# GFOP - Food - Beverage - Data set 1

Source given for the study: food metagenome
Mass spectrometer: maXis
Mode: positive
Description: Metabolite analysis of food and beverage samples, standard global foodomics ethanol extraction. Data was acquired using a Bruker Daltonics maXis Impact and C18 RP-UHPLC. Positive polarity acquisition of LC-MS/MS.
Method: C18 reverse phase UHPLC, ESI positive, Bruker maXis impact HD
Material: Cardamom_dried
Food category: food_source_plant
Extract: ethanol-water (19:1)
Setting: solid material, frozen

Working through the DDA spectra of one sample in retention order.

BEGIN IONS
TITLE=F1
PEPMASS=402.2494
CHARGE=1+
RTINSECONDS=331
127.0757 100 C7H11O2+
135.1170 85
155.0695 72
173.0811 45 C8H13O4+
107.0862 32 C8H11+
153.1271 32
149.0959 27 C10H13O+
93.0705 21 C7H9+
109.0645 18 C7H9O+
121.1016 11
151.1125 11
157.0860 11 C8H13O3+
345.2051 10
133.1012 10
END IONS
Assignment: C20H36NO7+; most likely C20H32O7 as [M+NH4]+. No structure assigned. (p = 0.96)

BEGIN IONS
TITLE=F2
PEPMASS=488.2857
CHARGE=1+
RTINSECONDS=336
167.1074 100 C10H15O2+
139.1122 56 C9H15O+
373.2004 40 C22H29O5+
135.1171 38
121.1011 36
149.0965 31 C10H13O+
153.1280 27
165.0925 25 C10H13O2+
185.1173 23 C10H17O3+
168.1118 19
107.0856 19 C8H11+
371.1832 17
183.1018 15 C10H15O3+
151.1113 14
END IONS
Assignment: C24H42NO9+; most likely C24H38O9 as [M+NH4]+. No structure assigned. (p = 0.91)

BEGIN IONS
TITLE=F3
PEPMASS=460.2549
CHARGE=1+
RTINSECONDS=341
135.1171 100
153.1278 69
125.0603 32 C7H9O2+
165.0919 20 C10H13O2+
107.0857 17 C8H11+
149.0964 16 C10H13O+
153.0552 15 C8H9O3+
133.1014 14
136.1201 12
93.0708 11 C7H9+
151.1121 11
171.0658 10 C8H11O4+
341.1715 10
167.1067 10 C10H15O2+
END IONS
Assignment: C22H38NO9+; most likely C22H34O9 as [M+NH4]+. No structure assigned. (p = 0.97)

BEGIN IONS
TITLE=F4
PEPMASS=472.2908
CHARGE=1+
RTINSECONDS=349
183.1019 100 C10H15O3+
165.0915 64 C10H13O2+
135.1171 54
153.1276 26
123.0804 23 C8H11O+
357.2044 23
147.0811 17 C10H11O+
95.0857 15 C7H11+
107.0856 13 C8H11+
417.2257 13
184.1056 12
167.1076 11 C10H15O2+
205.0836 11
133.1015 9
END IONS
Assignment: C24H42NO8+; most likely C24H38O8 as [M+NH4]+. No structure assigned. Class: Prenol lipids. (p = 0.97)

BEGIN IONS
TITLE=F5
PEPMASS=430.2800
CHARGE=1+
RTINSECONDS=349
135.1170 100
167.1066 52 C10H15O2+
373.1986 47
149.0959 40 C10H13O+
121.1018 34
153.1290 31
107.0857 31 C8H11+
181.0868 29 C10H13O3+
139.1110 27
133.1005 27
185.1196 27 C13H15N+•
335.2245 26
317.2090 25
151.1124 25
END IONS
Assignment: Composition C22H40NO7+; not identified further. (p = 0.99)
